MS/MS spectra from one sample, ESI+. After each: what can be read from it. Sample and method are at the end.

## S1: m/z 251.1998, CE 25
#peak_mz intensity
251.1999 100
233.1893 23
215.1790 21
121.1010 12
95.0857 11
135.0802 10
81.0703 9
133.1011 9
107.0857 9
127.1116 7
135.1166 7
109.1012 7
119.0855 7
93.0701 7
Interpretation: Ion formula C16H27O2+; adduct and structure open. Confidence 1.00. RT 8.0 min.
Fragment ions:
  81.0703 C6H9+
  93.0701 C7H9+
  95.0857 C7H11+
  107.0857 C8H11+
  109.1012 C8H13+
  119.0855 C9H11+
  121.1010 C9H13+
  127.1116 C8H15O+
  133.1011 C10H13+
  135.0802 C9H11O+
  135.1166 C10H15+
  215.1790 C16H23+
  233.1893 C16H25O+
  251.1999 C16H27O2+ (precursor)

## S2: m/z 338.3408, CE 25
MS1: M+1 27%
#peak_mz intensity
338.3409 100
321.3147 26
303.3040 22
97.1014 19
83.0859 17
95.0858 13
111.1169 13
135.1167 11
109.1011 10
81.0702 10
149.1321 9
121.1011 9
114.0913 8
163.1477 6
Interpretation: Ion C22H44NO+, likely [M+H]+ of C22H43NO; structure open. Likely class: Fatty Acyls. Confidence 0.98. RT 7.9 min.
Fragment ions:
  81.0702 C6H9+
  83.0859 C6H11+
  95.0858 C7H11+
  97.1014 C7H13+
  109.1011 C8H13+
  111.1169 C8H15+
  114.0913 C6H12NO+
  121.1011 C9H13+
  135.1167 C10H15+
  149.1321 C11H17+
  163.1477 C12H19+
  303.3040 C22H39+
  321.3147 C22H41O+
  338.3409 C22H44NO+ (precursor)

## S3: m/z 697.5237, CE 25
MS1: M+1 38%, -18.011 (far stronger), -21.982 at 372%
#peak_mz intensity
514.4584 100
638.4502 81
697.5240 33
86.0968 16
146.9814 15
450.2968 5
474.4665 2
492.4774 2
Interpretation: Lipid SM 32:1;O2 (C37H75N2O6P, [M+Na]+); chains and positions are not fixed. Confidence 0.97. RT 7.9 min.
Fragment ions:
  86.0968 C5H12N+
  146.9814 C2H5NaO4P+
  514.4584 C32H61NNaO2+
  638.4502 C34H66NNaO6P+
  697.5240 C37H75N2NaO6P+ (precursor)

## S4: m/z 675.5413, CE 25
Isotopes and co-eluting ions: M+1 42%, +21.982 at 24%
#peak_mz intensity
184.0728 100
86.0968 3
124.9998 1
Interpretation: Ion C37H76N2O6P+, likely [M+H]+ of C37H75N2O6P; structure open. Confidence 0.96. RT 7.9 min.
Fragment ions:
  184.0728 C5H15NO4P+

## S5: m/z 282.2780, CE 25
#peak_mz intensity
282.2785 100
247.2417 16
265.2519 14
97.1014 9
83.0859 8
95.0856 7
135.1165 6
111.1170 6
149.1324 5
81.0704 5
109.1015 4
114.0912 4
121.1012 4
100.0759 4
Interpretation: Ion formula C18H36NO+; adduct and structure open. Likely class: Fatty Acyls. Possibly formed in the source. Confidence 1.00. RT 8.0 min.
Fragment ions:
  81.0704 C6H9+
  83.0859 C6H11+
  95.0856 C7H11+
  97.1014 C7H13+
  100.0759 C5H10NO+
  109.1015 C8H13+
  111.1170 C8H15+
  114.0912 C6H12NO+
  121.1012 C9H13+
  135.1165 C10H15+
  149.1324 C11H17+
  247.2417 C18H31+
  265.2519 C18H33O+
  282.2785 C18H36NO+ (precursor)

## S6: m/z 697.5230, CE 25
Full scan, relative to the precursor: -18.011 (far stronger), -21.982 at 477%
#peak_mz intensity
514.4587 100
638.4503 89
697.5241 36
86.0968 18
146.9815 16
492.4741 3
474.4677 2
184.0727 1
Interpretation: Lipid SM 32:1;O2 (C37H75N2O6P, [M+Na]+); chains and positions are not fixed. Confidence 0.97. RT 8.1 min.
Fragment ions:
  86.0968 C5H12N+
  146.9815 C2H5NaO4P+
  514.4587 C32H61NNaO2+
  638.4503 C34H66NNaO6P+
  697.5241 C37H75N2NaO6P+ (precursor)

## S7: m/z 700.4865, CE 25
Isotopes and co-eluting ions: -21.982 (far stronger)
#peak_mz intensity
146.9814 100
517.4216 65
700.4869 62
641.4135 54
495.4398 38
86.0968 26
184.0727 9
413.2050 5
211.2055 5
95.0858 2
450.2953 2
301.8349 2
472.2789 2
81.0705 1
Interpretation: C36H72NO8P, seen as [M+Na]+: PC 28:0. (phosphatidylcholine). RT 8.0 min.
Fragment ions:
  86.0968 C5H12N+
  146.9814 C2H5NaO4P+
  211.2055 C14H27O+
  450.2953 C20H46NNaO6P+
  472.2789 C22H44NNaO6P+
  517.4216 C31H58NaO4+
  641.4135 C33H63NaO8P+
  700.4869 C36H72NNaO8P+ (precursor)

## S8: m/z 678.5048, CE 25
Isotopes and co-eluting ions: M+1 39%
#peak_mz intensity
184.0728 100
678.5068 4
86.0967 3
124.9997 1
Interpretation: Ion C36H73NO8P+, likely [M+H]+ of C36H72NO8P; structure open. Likely class: Glycerophospholipids. Confidence 1.00. RT 8.0 min.
Fragment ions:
  184.0728 C5H15NO4P+
  678.5068 C36H73NO8P+ (precursor)

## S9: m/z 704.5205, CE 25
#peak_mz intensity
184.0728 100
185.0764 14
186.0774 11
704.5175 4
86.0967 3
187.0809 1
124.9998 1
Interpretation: Ion C38H75NO8P+, likely [M+H]+ of C38H74NO8P; structure open. Likely class: Glycerophospholipids. Confidence 1.00. RT 8.0 min.
Fragment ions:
  184.0728 C5H15NO4P+
  704.5175 C38H75NO8P+ (precursor)

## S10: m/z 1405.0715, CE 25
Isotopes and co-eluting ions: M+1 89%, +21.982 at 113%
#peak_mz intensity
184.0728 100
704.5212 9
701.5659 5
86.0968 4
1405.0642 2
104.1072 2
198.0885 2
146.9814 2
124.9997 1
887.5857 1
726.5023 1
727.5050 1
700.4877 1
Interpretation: Unassigned. RT 8.1 min.

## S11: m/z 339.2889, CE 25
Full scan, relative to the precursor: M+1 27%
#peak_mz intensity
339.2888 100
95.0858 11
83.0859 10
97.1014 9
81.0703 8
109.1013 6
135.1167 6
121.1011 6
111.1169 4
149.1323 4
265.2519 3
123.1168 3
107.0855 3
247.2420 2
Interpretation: Ion formula C21H39O3+; adduct and structure open. Likely class: Glycerolipids. Possibly formed in the source. Confidence 1.00. RT 8.0 min.
Fragment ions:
  81.0703 C6H9+
  83.0859 C6H11+
  95.0858 C7H11+
  97.1014 C7H13+
  107.0855 C8H11+
  109.1013 C8H13+
  111.1169 C8H15+
  121.1011 C9H13+
  123.1168 C9H15+
  135.1167 C10H15+
  149.1323 C11H17+
  247.2420 C18H31+
  265.2519 C18H33O+
  339.2888 C21H39O3+ (precursor)

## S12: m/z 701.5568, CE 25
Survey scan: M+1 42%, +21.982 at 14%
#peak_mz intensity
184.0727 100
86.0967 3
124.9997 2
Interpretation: Ion C39H78N2O6P+, likely [M+H]+ of C39H77N2O6P; structure open. Confidence 1.00. RT 8.1 min.
Fragment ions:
  184.0727 C5H15NO4P+

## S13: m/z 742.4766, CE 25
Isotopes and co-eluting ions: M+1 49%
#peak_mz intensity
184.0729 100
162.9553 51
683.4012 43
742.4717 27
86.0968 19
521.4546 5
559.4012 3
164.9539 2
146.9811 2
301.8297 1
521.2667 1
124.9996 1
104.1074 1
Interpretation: Lipid PC 30:1 (C38H74NO8P, [M+K]+); chains and positions are not fixed. This ion alone may not settle the call. Confidence 0.92. RT 8.1 min.
Fragment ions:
  86.0968 C5H12N+
  162.9553 C2H5KO4P+
  742.4717 C38H74KNO8P+ (precursor)

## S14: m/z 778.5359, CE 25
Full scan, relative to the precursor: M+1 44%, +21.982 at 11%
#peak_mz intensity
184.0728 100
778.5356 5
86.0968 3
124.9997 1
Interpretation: Ion C44H77NO8P+, likely [M+H]+ of C44H76NO8P; structure open. Likely class: Glycerophospholipids. Confidence 0.97. RT 7.9 min.
Fragment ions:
  184.0728 C5H15NO4P+
  778.5356 C44H77NO8P+ (precursor)

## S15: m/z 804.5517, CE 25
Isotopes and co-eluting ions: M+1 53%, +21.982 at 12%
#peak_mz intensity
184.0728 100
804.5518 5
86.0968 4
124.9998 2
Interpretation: Lipid PC 38:7 (C46H78NO8P, [M+H]+); chains and positions are not fixed. Confidence 1.00. RT 8.0 min.
Fragment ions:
  184.0728 C5H15NO4P+
  804.5518 C46H79NO8P+ (precursor)

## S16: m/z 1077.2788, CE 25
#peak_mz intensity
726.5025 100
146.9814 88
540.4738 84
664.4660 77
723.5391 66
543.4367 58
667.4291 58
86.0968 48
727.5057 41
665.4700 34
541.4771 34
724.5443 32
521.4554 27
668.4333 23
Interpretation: Unassigned. RT 8.1 min.

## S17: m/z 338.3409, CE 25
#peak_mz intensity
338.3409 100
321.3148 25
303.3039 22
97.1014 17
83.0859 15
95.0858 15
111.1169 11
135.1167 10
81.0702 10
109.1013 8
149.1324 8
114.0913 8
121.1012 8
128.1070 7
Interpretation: Ion C22H44NO+, likely [M+H]+ of C22H43NO; structure open. Likely class: Fatty Acyls. Confidence 0.98. RT 8.0 min.
Fragment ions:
  81.0702 C6H9+
  83.0859 C6H11+
  95.0858 C7H11+
  97.1014 C7H13+
  109.1013 C8H13+
  111.1169 C8H15+
  114.0913 C6H12NO+
  121.1012 C9H13+
  128.1070 C7H14NO+
  135.1167 C10H15+
  149.1324 C11H17+
  303.3039 C22H39+
  321.3148 C22H41O+
  338.3409 C22H44NO+ (precursor)

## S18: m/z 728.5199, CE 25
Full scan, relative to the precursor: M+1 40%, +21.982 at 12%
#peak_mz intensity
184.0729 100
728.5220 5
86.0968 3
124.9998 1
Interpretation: Lipid PC 32:3 (C40H74NO8P, [M+H]+); chains and positions are not fixed. Confidence 0.97. RT 7.9 min.
Fragment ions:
  184.0729 C5H15NO4P+
  728.5220 C40H75NO8P+ (precursor)

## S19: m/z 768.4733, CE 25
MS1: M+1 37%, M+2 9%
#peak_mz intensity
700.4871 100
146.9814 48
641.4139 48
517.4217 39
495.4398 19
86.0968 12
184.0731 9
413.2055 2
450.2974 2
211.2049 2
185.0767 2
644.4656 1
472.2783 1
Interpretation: Unknown. RT 7.9 min.

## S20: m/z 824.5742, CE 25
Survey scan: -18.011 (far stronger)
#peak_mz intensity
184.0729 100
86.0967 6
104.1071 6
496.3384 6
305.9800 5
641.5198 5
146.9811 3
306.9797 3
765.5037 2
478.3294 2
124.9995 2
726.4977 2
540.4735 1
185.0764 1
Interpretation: Lipid PC 38:5;O (C46H82NO9P, [M+H]+); chains and positions are not fixed. Confidence 0.91. RT 8.1 min.
Fragment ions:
  86.0967 C5H12N+
  104.1071 C5H14NO+
  184.0729 C5H15NO4P+
  496.3384 C24H51NO7P+

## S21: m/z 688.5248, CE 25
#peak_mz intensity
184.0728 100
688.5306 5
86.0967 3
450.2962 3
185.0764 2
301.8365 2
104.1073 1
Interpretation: Lipid: PC O-30:2 (C38H74NO7P, [M+H]+). RT 7.9 min.
Fragment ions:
  184.0728 C5H15NO4P+
  688.5306 C38H75NO7P+ (precursor)

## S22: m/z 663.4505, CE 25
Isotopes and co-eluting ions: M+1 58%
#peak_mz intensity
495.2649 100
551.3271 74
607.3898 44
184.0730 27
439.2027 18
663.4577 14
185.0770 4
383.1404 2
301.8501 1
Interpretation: Tris(2,4-di-tert-butylphenyl)phosphate, C42H63O4P, [M+H]+, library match (level 2). SMILES c1(C(C)(C)C)cc(C(C)(C)C)ccc1OP(=O)(Oc1ccc(C(C)(C)C)cc1C(C)(C)C)Oc1ccc(C(C)(C)C)cc1C(C)(C)C. RT 7.9 min.
Fragment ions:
  383.1404 C22H24O4P+
  439.2027 C26H32O4P+
  495.2649 C30H40O4P+
  551.3271 C34H48O4P+
  607.3898 C38H56O4P+
  663.4577 C42H64O4P+ (precursor)

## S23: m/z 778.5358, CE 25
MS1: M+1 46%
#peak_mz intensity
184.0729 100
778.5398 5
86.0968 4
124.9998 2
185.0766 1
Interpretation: Ion C44H77NO8P+, likely [M+H]+ of C44H76NO8P; structure open. Likely class: Glycerophospholipids. Confidence 0.97. RT 8.0 min.
Fragment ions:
  86.0968 C5H12N+
  184.0729 C5H15NO4P+
  778.5398 C44H77NO8P+ (precursor)

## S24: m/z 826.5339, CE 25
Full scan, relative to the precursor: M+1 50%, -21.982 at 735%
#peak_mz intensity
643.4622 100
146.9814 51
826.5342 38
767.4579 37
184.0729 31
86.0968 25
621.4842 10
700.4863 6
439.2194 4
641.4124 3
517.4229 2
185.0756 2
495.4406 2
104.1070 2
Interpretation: Ion C46H78NNaO8P+, likely [M+Na]+ of C46H78NO8P; structure open. Likely class: Glycerophospholipids. Confidence 0.96. RT 7.9 min.
Fragment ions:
  86.0968 C5H12N+
  146.9814 C2H5NaO4P+
  700.4863 C45H67NO3P+
  826.5342 C46H78NNaO8P+ (precursor)

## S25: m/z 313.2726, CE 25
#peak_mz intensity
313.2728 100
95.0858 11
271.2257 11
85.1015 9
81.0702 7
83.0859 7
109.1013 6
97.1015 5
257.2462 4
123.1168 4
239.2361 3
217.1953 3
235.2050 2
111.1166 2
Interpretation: Ion formula C19H37O3+; adduct and structure open. Possibly formed in the source. Confidence 1.00. RT 8.1 min.
Fragment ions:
  81.0702 C6H9+
  83.0859 C6H11+
  85.1015 C6H13+
  95.0858 C7H11+
  97.1015 C7H13+
  109.1013 C8H13+
  111.1166 C8H15+
  123.1168 C9H15+
  217.1953 C16H25+
  235.2050 C16H27O+
  239.2361 C16H31O+
  313.2728 C19H37O3+ (precursor)

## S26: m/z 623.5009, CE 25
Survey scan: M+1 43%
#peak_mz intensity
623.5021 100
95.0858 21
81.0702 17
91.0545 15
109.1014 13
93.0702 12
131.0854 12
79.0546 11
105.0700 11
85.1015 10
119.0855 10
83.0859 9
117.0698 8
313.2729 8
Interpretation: Ion C41H67O4+, likely [M+H-H2O]+ of C41H68O5; structure open. Likely class: Glycerolipids. Confidence 0.94. RT 7.9 min.
Fragment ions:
  79.0546 C6H7+
  81.0702 C6H9+
  83.0859 C6H11+
  85.1015 C6H13+
  91.0545 C7H7+
  93.0702 C7H9+
  95.0858 C7H11+
  105.0700 C8H9+
  109.1014 C8H13+
  117.0698 C9H9+
  119.0855 C9H11+
  131.0854 C10H11+
  313.2729 C19H37O3+
  623.5021 C41H67O4+ (precursor)

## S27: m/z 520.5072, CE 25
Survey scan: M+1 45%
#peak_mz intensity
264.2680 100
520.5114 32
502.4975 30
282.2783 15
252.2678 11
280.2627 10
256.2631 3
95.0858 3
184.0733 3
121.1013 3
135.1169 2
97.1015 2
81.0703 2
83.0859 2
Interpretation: Head-group and chain ions give ceramide: Cer 18:1;O2/16:0, C34H67NO3, [M+H-H2O]+. RT 8.0 min.
Fragment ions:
  252.2678 C17H34N+
  264.2680 C18H34N+
  280.2627 C18H34NO+
  282.2783 C18H36NO+
  502.4975 C34H64NO+
  520.5114 C34H66NO2+ (precursor)

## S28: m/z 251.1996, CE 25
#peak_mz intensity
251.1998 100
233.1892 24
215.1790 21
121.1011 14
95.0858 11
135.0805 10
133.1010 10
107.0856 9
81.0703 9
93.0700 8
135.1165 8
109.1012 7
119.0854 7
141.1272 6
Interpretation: Ion formula C16H27O2+; adduct and structure open. Confidence 1.00. RT 8.1 min.
Fragment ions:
  81.0703 C6H9+
  93.0700 C7H9+
  95.0858 C7H11+
  107.0856 C8H11+
  109.1012 C8H13+
  119.0854 C9H11+
  121.1011 C9H13+
  133.1010 C10H13+
  135.0805 C9H11O+
  135.1165 C10H15+
  141.1272 C9H17O+
  215.1790 C16H23+
  233.1892 C16H25O+
  251.1998 C16H27O2+ (precursor)

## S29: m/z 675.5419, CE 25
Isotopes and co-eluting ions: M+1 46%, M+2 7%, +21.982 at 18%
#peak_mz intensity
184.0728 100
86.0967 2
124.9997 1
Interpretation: Ion C37H76N2O6P+, likely [M+H]+ of C37H75N2O6P; structure open. Confidence 0.96. RT 8.0 min.
Fragment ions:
  184.0728 C5H15NO4P+

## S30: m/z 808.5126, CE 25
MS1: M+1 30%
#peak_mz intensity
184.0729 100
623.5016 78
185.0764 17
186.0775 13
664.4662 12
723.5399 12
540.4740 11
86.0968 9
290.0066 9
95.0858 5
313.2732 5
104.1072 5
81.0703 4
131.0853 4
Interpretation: Ion C44H75NO10P+, likely [M+H]+ of C44H74NO10P; structure open. Likely class: Glycerophospholipids. Confidence 0.97. RT 8.0 min.
Fragment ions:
  86.0968 C5H12N+
  95.0858 C7H11+
  104.1072 C5H14NO+
  184.0729 C5H15NO4P+
  290.0066 C9H9NO8P+
  313.2732 C19H37O3+

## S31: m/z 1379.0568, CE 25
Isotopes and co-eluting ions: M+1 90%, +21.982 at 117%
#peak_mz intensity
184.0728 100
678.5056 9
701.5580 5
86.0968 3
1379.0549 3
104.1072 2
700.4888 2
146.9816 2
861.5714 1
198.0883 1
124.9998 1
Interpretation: No confident match or formula. RT 8.0 min.

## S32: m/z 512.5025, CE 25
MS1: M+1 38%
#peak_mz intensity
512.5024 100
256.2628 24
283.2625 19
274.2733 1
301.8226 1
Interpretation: Ion formula C32H66NO3+; adduct and structure open. Likely class: Fatty Acyls. Confidence 0.99. RT 8.1 min.
Fragment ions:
  256.2628 C16H34NO+
  274.2733 C16H36NO2+
  283.2625 C18H35O2+
  512.5024 C32H66NO3+ (precursor)
Ranked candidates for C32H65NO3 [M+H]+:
  0.11 2-[dodecyl(2-hydroxyethyl)amino]ethyl hexadecanoate, CCCCCCCCCCCCCCCC(=O)OCCN(CCO)CCCCCCCCCCCC
  0.89 not listed

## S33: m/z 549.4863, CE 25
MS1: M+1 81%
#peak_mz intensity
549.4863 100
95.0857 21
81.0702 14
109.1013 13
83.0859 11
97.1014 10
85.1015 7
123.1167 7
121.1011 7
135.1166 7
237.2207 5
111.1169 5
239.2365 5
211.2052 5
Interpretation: Ion formula C35H65O4+; adduct and structure open. Confidence 1.00. RT 8.0 min.
Fragment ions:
  81.0702 C6H9+
  83.0859 C6H11+
  85.1015 C6H13+
  95.0857 C7H11+
  97.1014 C7H13+
  109.1013 C8H13+
  111.1169 C8H15+
  121.1011 C9H13+
  123.1167 C9H15+
  135.1166 C10H15+
  211.2052 C14H27O+
  237.2207 C16H29O+
  239.2365 C16H31O+
  549.4863 C35H65O4+ (precursor)

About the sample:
Sample origin: Homo sapiens
Instrument: ABI Sciex 6600 TripleTOF
This injection: genotype: circLARP2 knockout; strain: PLC/PRF/5 (PLC) hepatocellular carcinoma cell line; material: Cultured cells; chromatography: HILIC; ACQUITY UPLC BEH Amide (100 x 2.1mm,1.7um)
Title: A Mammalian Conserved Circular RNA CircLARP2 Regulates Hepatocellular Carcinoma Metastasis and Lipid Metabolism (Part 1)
